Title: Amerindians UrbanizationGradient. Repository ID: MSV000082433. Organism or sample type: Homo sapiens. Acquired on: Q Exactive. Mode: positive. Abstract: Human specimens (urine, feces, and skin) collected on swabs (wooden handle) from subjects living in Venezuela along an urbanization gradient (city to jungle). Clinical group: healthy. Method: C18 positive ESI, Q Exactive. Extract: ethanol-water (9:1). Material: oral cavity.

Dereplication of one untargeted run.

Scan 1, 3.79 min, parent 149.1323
moz:67.0546 intensity:26 id:C5H7+ (C6H10 lost)
moz:69.0703 intensity:10 id:C5H9+ (C6H8 lost)
moz:79.0545 intensity:20 id:C6H7+ (C5H10 lost)
moz:81.0701 intensity:53 id:C6H9+ (C5H8 lost)
moz:91.0543 intensity:15 id:C7H7+ (C4H10 lost)
moz:93.0700 intensity:60 id:C7H9+ (C4H8 lost)
moz:95.0855 intensity:7 id:C7H11+ (C4H6 lost)
moz:105.0700 intensity:10 id:C8H9+ (C3H8 lost)
moz:107.0856 intensity:50 id:C8H11+ (C3H6 lost)
moz:121.0285 intensity:4
moz:121.1012 intensity:27
moz:122.0192 intensity:7
moz:131.0857 intensity:10
moz:149.1326 intensity:100 id:precursor
Result: Composition C11H17+; not identified further.

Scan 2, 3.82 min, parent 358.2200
moz:81.0701 intensity:42 id:C6H9+
moz:83.0857 intensity:35 id:C6H11+
moz:93.0700 intensity:30 id:C7H9+
moz:95.0856 intensity:100 id:C7H11+
moz:97.1013 intensity:41 id:C7H13+
moz:99.0441 intensity:32 id:C5H7O2+
moz:107.0856 intensity:43 id:C8H11+
moz:109.1013 intensity:36 id:C8H13+
moz:111.0805 intensity:30 id:C7H11O+
moz:123.0805 intensity:36
moz:125.0962 intensity:63
moz:141.0909 intensity:31 id:C8H13O2+
moz:153.0910 intensity:34 id:C9H13O2+
moz:323.1852 intensity:41 id:C18H27O5+ (H2O + NH3 lost)
Result: Likely formula C18H28O6 ([M+NH4]+, ion C18H32NO6+).

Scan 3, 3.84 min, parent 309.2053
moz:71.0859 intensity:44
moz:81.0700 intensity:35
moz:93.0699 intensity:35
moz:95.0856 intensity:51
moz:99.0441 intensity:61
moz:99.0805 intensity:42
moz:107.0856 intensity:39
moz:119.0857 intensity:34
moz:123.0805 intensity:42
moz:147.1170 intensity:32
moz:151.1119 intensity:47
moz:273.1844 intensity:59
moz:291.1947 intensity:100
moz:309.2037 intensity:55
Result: No annotation.

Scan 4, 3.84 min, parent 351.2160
moz:81.0702 intensity:8 id:C6H9+
moz:93.0699 intensity:8 id:C7H9+
moz:95.0856 intensity:10 id:C7H11+
moz:99.0442 intensity:11 id:C5H7O2+
moz:107.0856 intensity:10 id:C8H11+
moz:111.0806 intensity:10 id:C7H11O+
moz:119.0856 intensity:8 id:C9H11+
moz:121.1013 intensity:8
moz:123.0805 intensity:9
moz:125.0961 intensity:11
moz:135.0805 intensity:8
moz:149.0964 intensity:8 id:C10H13O+
moz:333.2061 intensity:9 id:C20H29O4+ (H2O lost)
moz:351.2151 intensity:100 id:precursor
Result: Likely formula C20H30O5 ([M+H]+, ion C20H31O5+).

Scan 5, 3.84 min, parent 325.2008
moz:71.0495 intensity:42 id:C4H7O+
moz:81.0701 intensity:50 id:C6H9+
moz:93.0701 intensity:43 id:C7H9+
moz:95.0856 intensity:63 id:C7H11+
moz:99.0441 intensity:100 id:C5H7O2+
moz:107.0857 intensity:54 id:C8H11+
moz:109.0648 intensity:44 id:C7H9O+
moz:123.0805 intensity:55
moz:125.0961 intensity:51
moz:165.0911 intensity:51 id:C10H13O2+
moz:209.1175 intensity:44 id:C12H17O3+
moz:289.1800 intensity:64 id:C18H25O3+ (2 H2O lost)
moz:307.1885 intensity:49
moz:325.1999 intensity:48 id:precursor
Result: Composition C18H29O5+; not identified further.

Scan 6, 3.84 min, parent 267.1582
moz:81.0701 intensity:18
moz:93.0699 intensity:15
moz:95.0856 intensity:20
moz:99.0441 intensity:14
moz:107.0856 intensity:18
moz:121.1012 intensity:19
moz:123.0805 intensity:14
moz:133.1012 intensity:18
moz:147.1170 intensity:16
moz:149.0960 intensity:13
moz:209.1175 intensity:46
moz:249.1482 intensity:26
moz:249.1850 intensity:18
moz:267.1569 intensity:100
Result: No annotation.

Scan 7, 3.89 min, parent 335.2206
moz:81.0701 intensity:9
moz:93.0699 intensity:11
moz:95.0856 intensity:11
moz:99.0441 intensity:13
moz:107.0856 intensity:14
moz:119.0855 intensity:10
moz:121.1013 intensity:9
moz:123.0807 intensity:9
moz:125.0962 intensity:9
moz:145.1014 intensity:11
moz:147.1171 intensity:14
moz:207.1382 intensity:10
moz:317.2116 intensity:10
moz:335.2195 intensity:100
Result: No confident match or formula.

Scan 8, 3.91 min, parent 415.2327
moz:55.0547 intensity:22 id:C4H7+
moz:67.0546 intensity:10 id:C5H7+
moz:69.0338 intensity:8 id:C4H5O+
moz:81.0701 intensity:9 id:C6H9+
moz:83.0857 intensity:26 id:C6H11+
moz:97.1012 intensity:91 id:C7H13+
moz:107.0856 intensity:23 id:C8H11+
moz:125.0961 intensity:100
moz:135.0804 intensity:9
moz:153.0911 intensity:9 id:C9H13O2+
moz:171.1017 intensity:11 id:C9H15O3+
moz:189.1122 intensity:61 id:C9H17O4+
moz:227.1279 intensity:37 id:C12H19O4+
moz:415.2329 intensity:29 id:precursor
Result: Composition C21H35O8+; not identified further.

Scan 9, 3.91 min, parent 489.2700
moz:97.1013 intensity:32 id:C7H13+
moz:107.0856 intensity:22 id:C8H11+
moz:121.1013 intensity:20
moz:125.0961 intensity:49
moz:135.1168 intensity:22 id:C10H15+
moz:145.1013 intensity:20 id:C11H13+
moz:163.1118 intensity:41 id:C11H15O+
moz:181.1225 intensity:20 id:C11H17O2+
moz:189.1123 intensity:36 id:C9H17O4+
moz:227.1280 intensity:100 id:C12H19O4+
moz:245.1384 intensity:35 id:C12H21O5+
moz:265.1434 intensity:50 id:C15H21O4+
moz:283.1539 intensity:26 id:C15H23O5+
moz:471.2599 intensity:25 id:C24H39O9+ (H2O lost)
Result: Composition C24H41O10+; not identified further.

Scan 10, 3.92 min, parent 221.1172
moz:81.0337 intensity:23 id:C5H5O+
moz:81.0701 intensity:20 id:C6H9+
moz:91.0543 intensity:17 id:C7H7+
moz:95.0492 intensity:20 id:C6H7O+
moz:105.0700 intensity:28 id:C8H9+
moz:109.0285 intensity:100 id:C6H5O2+
moz:119.0856 intensity:40 id:C9H11+
moz:123.0441 intensity:28 id:C7H7O2+ (C6H10O lost)
moz:147.1169 intensity:33 id:C11H15+ (C2H2O3 lost)
moz:151.0391 intensity:26 id:C8H7O3+ (C5H10 lost)
moz:157.1013 intensity:34 id:C12H13+ (CH2O2 + H2O lost)
moz:175.1118 intensity:27 id:C12H15O+ (CH2O2 lost)
moz:193.1224 intensity:39 id:C12H17O2+ (CO lost)
moz:221.1174 intensity:40 id:precursor
Result: Composition C13H17O3+; not identified further.

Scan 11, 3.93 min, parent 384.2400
moz:95.0856 intensity:81 id:C7H11+
moz:99.0441 intensity:100 id:C5H7O2+
moz:107.0856 intensity:43 id:C8H11+
moz:109.0649 intensity:34 id:C7H9O+
moz:125.0962 intensity:53
moz:149.0961 intensity:32 id:C10H13O+
moz:167.1071 intensity:33 id:C10H15O2+
moz:183.1020 intensity:49 id:C10H15O3+
moz:205.1225 intensity:70 id:C13H17O2+
moz:223.1331 intensity:87 id:C13H19O3+
moz:267.1588 intensity:70 id:C15H23O4+
moz:331.1902 intensity:46 id:C20H27O4+ (2 H2O + NH3 lost)
moz:349.2013 intensity:92 id:C20H29O5+ (H2O + NH3 lost)
moz:367.2112 intensity:32 id:C20H31O6+ (NH3 lost)
Result: Likely formula C20H30O6 ([M+NH4]+, ion C20H34NO6+).

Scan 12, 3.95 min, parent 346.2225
moz:81.0701 intensity:20 id:C6H9+
moz:95.0856 intensity:32 id:C7H11+
moz:97.0649 intensity:35 id:C6H9O+
moz:97.1014 intensity:10 id:C7H13+
moz:99.0805 intensity:9 id:C6H11O+
moz:107.0856 intensity:11 id:C8H11+
moz:123.0805 intensity:100
moz:125.0961 intensity:17
moz:141.0910 intensity:77 id:C8H13O2+
moz:189.1124 intensity:13 id:C9H17O4+
moz:275.2004 intensity:10
moz:293.2104 intensity:12
moz:311.1851 intensity:14 id:C17H27O5+ (H2O + NH3 lost)
moz:329.1981 intensity:21
Result: Likely formula C17H28O6 ([M+NH4]+, ion C17H32NO6+).

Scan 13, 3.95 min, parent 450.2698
moz:55.0547 intensity:5 id:C4H7+
moz:83.0857 intensity:8 id:C6H11+
moz:97.1012 intensity:32 id:C7H13+
moz:107.0855 intensity:9 id:C8H11+
moz:125.0961 intensity:53
moz:135.0805 intensity:5
moz:153.0911 intensity:6 id:C9H13O2+
moz:171.1016 intensity:17 id:C9H15O3+
moz:189.1122 intensity:58 id:C9H17O4+
moz:227.1280 intensity:77 id:C12H19O4+
moz:245.1384 intensity:100 id:C12H21O5+
moz:246.1418 intensity:4
moz:397.2222 intensity:13 id:C21H33O7+ (2 H2O + NH3 lost)
moz:415.2328 intensity:29 id:C21H35O8+ (H2O + NH3 lost)
Result: Best ion formula, uncertain: C21H40NO9+.

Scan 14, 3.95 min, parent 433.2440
moz:55.0547 intensity:9 id:C4H7+
moz:67.0546 intensity:8 id:C5H7+
moz:83.0857 intensity:17 id:C6H11+
moz:97.1012 intensity:62 id:C7H13+
moz:107.0856 intensity:17 id:C8H11+
moz:125.0961 intensity:90
moz:135.0804 intensity:9
moz:153.0911 intensity:9 id:C9H13O2+
moz:171.1016 intensity:18 id:C9H15O3+
moz:189.1122 intensity:83 id:C9H17O4+
moz:227.1280 intensity:100 id:C12H19O4+
moz:245.1384 intensity:97 id:C12H21O5+
moz:397.2224 intensity:13 id:C21H33O7+ (2 H2O lost)
moz:415.2328 intensity:28 id:C21H35O8+ (H2O lost)
Result: Best ion formula, uncertain: C21H37O9+.

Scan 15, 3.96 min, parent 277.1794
moz:81.0701 intensity:18 id:C6H9+
moz:93.0699 intensity:19 id:C7H9+
moz:95.0855 intensity:17 id:C7H11+
moz:97.1012 intensity:18 id:C7H13+
moz:107.0855 intensity:20 id:C8H11+
moz:109.0649 intensity:26 id:C7H9O+
moz:121.1012 intensity:40
moz:123.0804 intensity:48
moz:125.0961 intensity:23
moz:213.1638 intensity:22 id:C16H21+ (CH2O2 + H2O lost)
moz:231.1744 intensity:54 id:C16H23O+ (CH2O2 lost)
moz:236.0987 intensity:46
moz:245.0696 intensity:23
moz:277.1795 intensity:100 id:precursor
Result: Composition C17H25O3+; not identified further.
Ranked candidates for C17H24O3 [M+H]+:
- 13-Keto-8(14)-Podocarpen-18-oic acid, CC1(C(=O)O)CCCC2(C)C3CCC(=O)C=C3CCC12, p=0.44
- something else, p=0.56

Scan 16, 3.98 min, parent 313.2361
moz:67.0546 intensity:49 id:C5H7+
moz:81.0701 intensity:100 id:C6H9+
moz:93.0699 intensity:81 id:C7H9+
moz:95.0855 intensity:98 id:C7H11+
moz:99.0805 intensity:58 id:C6H11O+
moz:107.0856 intensity:74 id:C8H11+
moz:109.1012 intensity:51 id:C8H13+
moz:121.1013 intensity:69
moz:125.0962 intensity:51
moz:139.1117 intensity:50 id:C9H15O+
moz:147.1170 intensity:64 id:C11H15+
moz:159.0806 intensity:89
moz:185.0956 intensity:54
moz:277.2147 intensity:66
Result: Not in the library, but it fragments like FA 18:3;O offset by +18.0106 = +H2O. That gives C18H33O4+. The formula is firmer than the structure.

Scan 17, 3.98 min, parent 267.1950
moz:59.0497 intensity:97 id:C3H7O+
moz:81.0701 intensity:71 id:C6H9+
moz:93.0700 intensity:77 id:C7H9+
moz:95.0856 intensity:91 id:C7H11+
moz:99.0441 intensity:92 id:C5H7O2+
moz:107.0856 intensity:97 id:C8H11+
moz:109.0648 intensity:85 id:C7H9O+
moz:121.1012 intensity:84
moz:123.0806 intensity:76
moz:181.1224 intensity:63 id:C11H17O2+ (C5H10O lost)
moz:209.1171 intensity:100 id:C12H17O3+ (C4H10 lost)
moz:231.1383 intensity:73
moz:249.1483 intensity:100
moz:249.1850 intensity:83 id:C16H25O2+ (H2O lost)
Result: Composition C16H27O3+; not identified further.

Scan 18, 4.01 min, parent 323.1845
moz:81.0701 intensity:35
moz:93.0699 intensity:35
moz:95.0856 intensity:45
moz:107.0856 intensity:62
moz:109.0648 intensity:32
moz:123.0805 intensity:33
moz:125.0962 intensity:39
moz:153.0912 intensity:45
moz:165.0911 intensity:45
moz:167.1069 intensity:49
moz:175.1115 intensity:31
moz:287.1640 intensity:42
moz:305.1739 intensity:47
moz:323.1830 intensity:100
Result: No confident match or formula.

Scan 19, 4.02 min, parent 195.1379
moz:67.0546 intensity:62 id:C5H7+
moz:79.0545 intensity:28 id:C6H7+
moz:81.0701 intensity:100 id:C6H9+
moz:93.0699 intensity:71 id:C7H9+
moz:95.0856 intensity:44 id:C7H11+
moz:107.0855 intensity:51 id:C8H11+ (C4H8O2 lost)
moz:109.1013 intensity:81 id:C8H13+ (C4H6O2 lost)
moz:113.9637 intensity:29
moz:121.1011 intensity:28
moz:133.1012 intensity:30
moz:135.1168 intensity:51 id:C10H15+ (C2H4O2 lost)
moz:149.1326 intensity:29 id:C11H17+ (CH2O2 lost)
moz:159.1169 intensity:38 id:C12H15+ (2 H2O lost)
moz:195.1378 intensity:32 id:precursor
Result: Composition C12H19O2+; not identified further.

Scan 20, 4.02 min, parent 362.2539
moz:71.0859 intensity:53 id:C5H11+
moz:81.0701 intensity:56 id:C6H9+
moz:93.0699 intensity:53 id:C7H9+
moz:95.0855 intensity:76 id:C7H11+
moz:97.1012 intensity:50 id:C7H13+
moz:99.0805 intensity:66 id:C6H11O+
moz:107.0856 intensity:55 id:C8H11+
moz:109.1012 intensity:53 id:C8H13+
moz:125.0961 intensity:81
moz:155.1068 intensity:47 id:C9H15O2+
moz:193.1226 intensity:72 id:C12H17O2+
moz:209.1172 intensity:47
moz:291.1950 intensity:100 id:C18H27O3+ (H9NO3 lost)
moz:309.2053 intensity:43 id:C18H29O4+ (2 H2O + NH3 lost)
Result: Likely formula C18H32O6 ([M+NH4]+, ion C18H36NO6+).

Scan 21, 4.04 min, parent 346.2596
moz:83.0857 intensity:24 id:C6H11+
moz:95.0492 intensity:19 id:C6H7O+
moz:97.1012 intensity:21 id:C7H13+
moz:99.0805 intensity:18 id:C6H11O+
moz:109.1013 intensity:21 id:C8H13+
moz:125.0961 intensity:26
moz:139.1118 intensity:18 id:C9H15O+
moz:157.1225 intensity:31 id:C9H17O2+
moz:163.1120 intensity:21 id:C11H15O+
moz:193.1224 intensity:46
moz:211.1330 intensity:89
moz:275.2003 intensity:18 id:C18H27O2+ (H9NO3 lost)
moz:293.2107 intensity:100 id:C18H29O3+ (2 H2O + NH3 lost)
moz:311.2208 intensity:23 id:C18H31O4+ (H2O + NH3 lost)
Result: Likely formula C18H32O5 ([M+NH4]+, ion C18H36NO5+).

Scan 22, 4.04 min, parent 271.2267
moz:55.0547 intensity:39 id:C4H7+
moz:69.0702 intensity:100 id:C5H9+
moz:81.0701 intensity:74 id:C6H9+
moz:83.0857 intensity:88 id:C6H11+
moz:95.0855 intensity:80 id:C7H11+
moz:97.1012 intensity:94 id:C7H13+
moz:109.1013 intensity:48 id:C8H13+
moz:111.1169 intensity:50 id:C8H15+
moz:121.1012 intensity:46
moz:133.1012 intensity:54
moz:135.1167 intensity:38 id:C10H15+
moz:147.1169 intensity:42 id:C11H15+
moz:217.1953 intensity:91 id:C16H25+ (3 H2O lost)
moz:235.2056 intensity:61 id:C16H27O+ (2 H2O lost)
Result: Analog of 16-hydroxypalmitic acid (O=C(O)CCCCCCCCCCCCCCCO); mass difference -2.0157, -H2. That gives C16H30O3 ([M+H]+). Reads as two fewer hydrogens (one more ring or double bond). Treat the relationship as a lead only.

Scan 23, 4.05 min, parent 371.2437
moz:55.0548 intensity:30 id:C4H7+
moz:67.0546 intensity:55 id:C5H7+
moz:81.0701 intensity:42 id:C6H9+
moz:83.0858 intensity:29 id:C6H11+
moz:95.0856 intensity:36 id:C7H11+
moz:97.1013 intensity:53 id:C7H13+
moz:99.0441 intensity:38 id:C5H7O2+
moz:107.0856 intensity:47 id:C8H11+
moz:109.1013 intensity:100 id:C8H13+
moz:125.0961 intensity:66
moz:173.1178 intensity:30 id:C9H17O3+
moz:183.1017 intensity:40 id:C10H15O3+
moz:189.1124 intensity:27 id:C9H17O4+
moz:371.2422 intensity:56 id:precursor
Result: Best ion formula, uncertain: C20H35O6+. This ion alone may not settle the call.

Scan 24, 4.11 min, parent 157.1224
moz:55.0548 intensity:46 id:C4H7+
moz:67.0546 intensity:16 id:C5H7+ (C4H10O2 lost)
moz:69.0703 intensity:100 id:C5H9+ (C4H8O2 lost)
moz:71.0859 intensity:17 id:C5H11+ (C4H6O2 lost)
moz:79.0545 intensity:25 id:C6H7+ (C3H10O2 lost)
moz:81.0701 intensity:22 id:C6H9+ (C3H8O2 lost)
moz:83.0493 intensity:56 id:C5H7O+ (C4H10O lost)
moz:93.0700 intensity:48 id:C7H9+ (C2H8O2 lost)
moz:95.0856 intensity:27 id:C7H11+ (C2H6O2 lost)
moz:97.0649 intensity:34 id:C6H9O+ (C3H8O lost)
moz:97.1013 intensity:43 id:C7H13+ (C2H4O2 lost)
moz:121.1012 intensity:25
moz:139.1118 intensity:48 id:C9H15O+ (H2O lost)
moz:157.1225 intensity:32 id:precursor
Result: Composition C9H17O2+; not identified further. Class: Lactones.

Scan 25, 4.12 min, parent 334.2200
moz:55.0548 intensity:12 id:C4H7+
moz:83.0857 intensity:59 id:C6H11+
moz:97.1013 intensity:20 id:C7H13+
moz:107.0492 intensity:9 id:C7H7O+
moz:107.0856 intensity:8 id:C8H11+
moz:111.0805 intensity:46 id:C7H11O+
moz:125.0961 intensity:34
moz:129.0911 intensity:100 id:C7H13O2+
moz:143.1068 intensity:9 id:C8H15O2+
moz:157.0861 intensity:21 id:C8H13O3+
moz:171.1020 intensity:8 id:C9H15O3+
moz:175.0967 intensity:99 id:C8H15O4+
moz:189.1122 intensity:41 id:C9H17O4+
moz:299.1850 intensity:14 id:C16H27O5+ (H2O + NH3 lost)
Result: Likely formula C16H28O6 ([M+NH4]+, ion C16H32NO6+).

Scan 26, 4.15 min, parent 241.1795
moz:71.0859 intensity:56 id:C5H11+
moz:79.0546 intensity:7 id:C6H7+
moz:81.0701 intensity:10 id:C6H9+
moz:83.0494 intensity:9 id:C5H7O+
moz:83.0857 intensity:7 id:C6H11+
moz:93.0701 intensity:6 id:C7H9+
moz:95.0857 intensity:8 id:C7H11+
moz:99.0442 intensity:9 id:C5H7O2+
moz:99.0805 intensity:41 id:C6H11O+
moz:107.0856 intensity:71 id:C8H11+
moz:121.1012 intensity:6
moz:125.0962 intensity:100
moz:143.1069 intensity:16 id:C8H15O2+ (C6H10O lost)
moz:223.1695 intensity:6 id:C14H23O2+ (H2O lost)
Result: Likely formula C14H24O3 ([M+H]+, ion C14H25O3+).

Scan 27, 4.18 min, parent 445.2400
moz:83.0858 intensity:36 id:C6H11+
moz:93.0700 intensity:30 id:C7H9+
moz:95.0856 intensity:38 id:C7H11+
moz:107.0856 intensity:32 id:C8H11+
moz:109.1013 intensity:44 id:C8H13+
moz:125.0962 intensity:44
moz:133.1013 intensity:54
moz:137.0962 intensity:48 id:C9H13O+
moz:151.1120 intensity:44 id:C10H15O+
moz:213.1122 intensity:52 id:C11H17O4+
moz:227.1280 intensity:66 id:C12H19O4+
moz:239.1280 intensity:79 id:C13H19O4+
moz:253.1435 intensity:100 id:C14H21O4+
moz:427.2321 intensity:35 id:C22H35O8+ (H2O lost)
Result: Composition C22H37O9+; not identified further.

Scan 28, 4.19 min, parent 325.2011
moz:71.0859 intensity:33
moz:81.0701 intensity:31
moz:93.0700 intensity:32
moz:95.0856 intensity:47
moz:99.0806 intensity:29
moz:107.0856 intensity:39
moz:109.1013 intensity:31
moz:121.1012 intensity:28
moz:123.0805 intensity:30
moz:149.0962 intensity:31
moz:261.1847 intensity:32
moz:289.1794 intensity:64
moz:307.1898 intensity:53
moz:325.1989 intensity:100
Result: Unknown.

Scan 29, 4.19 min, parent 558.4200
moz:57.0340 intensity:6 id:C3H5O+
moz:59.0496 intensity:100 id:C3H7O+
moz:99.0441 intensity:5 id:C5H7O2+
moz:99.0805 intensity:6 id:C6H11O+
moz:107.0856 intensity:8 id:C8H11+
moz:109.0650 intensity:5 id:C7H9O+
moz:109.1013 intensity:6 id:C8H13+
moz:117.0911 intensity:40 id:C6H13O2+
moz:123.0806 intensity:5
moz:125.0962 intensity:13
moz:127.1118 intensity:7 id:C8H15O+
moz:143.1068 intensity:9 id:C8H15O2+
moz:153.0912 intensity:5 id:C9H13O2+
moz:175.1332 intensity:15 id:C9H19O3+
Result: C27H56O10, seen as [M+NH4]+; assigned to PPG (9), CC(O)COC(C)COC(C)COC(C)COC(C)COC(C)COC(C)COC(C)COC(C)CO. Class: Organooxygen compounds.
Ranked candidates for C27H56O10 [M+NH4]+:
- PPG (9), CC(O)COC(C)COC(C)COC(C)COC(C)COC(C)COC(C)COC(C)COC(C)CO, p=0.91
- something else, p=0.09

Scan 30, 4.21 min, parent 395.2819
moz:71.0495 intensity:21 id:C4H7O+
moz:85.0650 intensity:23 id:C5H9O+
moz:93.0700 intensity:22 id:C7H9+
moz:107.0856 intensity:33 id:C8H11+
moz:109.1012 intensity:22 id:C8H13+
moz:123.0804 intensity:20
moz:125.0962 intensity:100
moz:127.1117 intensity:44 id:C8H15O+
moz:133.1013 intensity:26
moz:151.1119 intensity:20 id:C10H15O+
moz:155.1067 intensity:29 id:C9H15O2+
moz:165.1275 intensity:24 id:C11H17O+
moz:189.1273 intensity:23 id:C13H17O+
moz:221.1539 intensity:21 id:C14H21O2+
Result: Composition C23H39O5+; not identified further.

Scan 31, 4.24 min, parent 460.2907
moz:93.0700 intensity:13 id:C7H9+
moz:95.0857 intensity:16 id:C7H11+
moz:97.1013 intensity:19 id:C7H13+
moz:107.0856 intensity:18 id:C8H11+
moz:121.1012 intensity:12
moz:125.0961 intensity:22
moz:135.1168 intensity:32 id:C10H15+
moz:145.1011 intensity:14 id:C11H13+
moz:163.1119 intensity:59 id:C11H15O+
moz:181.1221 intensity:13 id:C11H17O2+
moz:217.1437 intensity:73 id:C11H21O4+
moz:227.1280 intensity:100 id:C12H19O4+
moz:283.1536 intensity:33 id:C15H23O5+
moz:425.2537 intensity:55 id:C23H37O7+ (H2O + NH3 lost)
Result: Likely formula C23H38O8 ([M+NH4]+, ion C23H42NO8+).

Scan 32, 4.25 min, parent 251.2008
moz:67.0546 intensity:49 id:C5H7+
moz:81.0701 intensity:89 id:C6H9+
moz:93.0699 intensity:64 id:C7H9+
moz:95.0856 intensity:100 id:C7H11+
moz:105.0701 intensity:50 id:C8H9+
moz:107.0856 intensity:54 id:C8H11+
moz:109.1013 intensity:56 id:C8H13+
moz:119.0856 intensity:45 id:C9H11+
moz:121.1013 intensity:47
moz:133.1012 intensity:86
moz:147.1169 intensity:58 id:C11H15+
moz:175.1118 intensity:66
moz:233.1537 intensity:54
moz:251.2008 intensity:74 id:precursor
Result: Composition C16H27O2+; not identified further.

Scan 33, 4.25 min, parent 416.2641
moz:55.0547 intensity:11 id:C4H7+
moz:85.0649 intensity:22 id:C5H9O+
moz:99.0441 intensity:82 id:C5H7O2+
moz:101.0597 intensity:32 id:C5H9O2+
moz:113.0597 intensity:26 id:C6H9O2+
moz:129.0546 intensity:12 id:C6H9O3+
moz:133.1012 intensity:32
moz:147.1169 intensity:13 id:C11H15+
moz:151.1118 intensity:11 id:C10H15O+
moz:157.1013 intensity:11 id:C12H13+
moz:175.1118 intensity:45 id:C12H15O+
moz:189.1122 intensity:11 id:C9H17O4+
moz:193.1224 intensity:68 id:C12H17O2+
moz:211.1330 intensity:100 id:C12H19O3+
Result: Likely formula C21H34O7 ([M+NH4]+, ion C21H38NO7+).
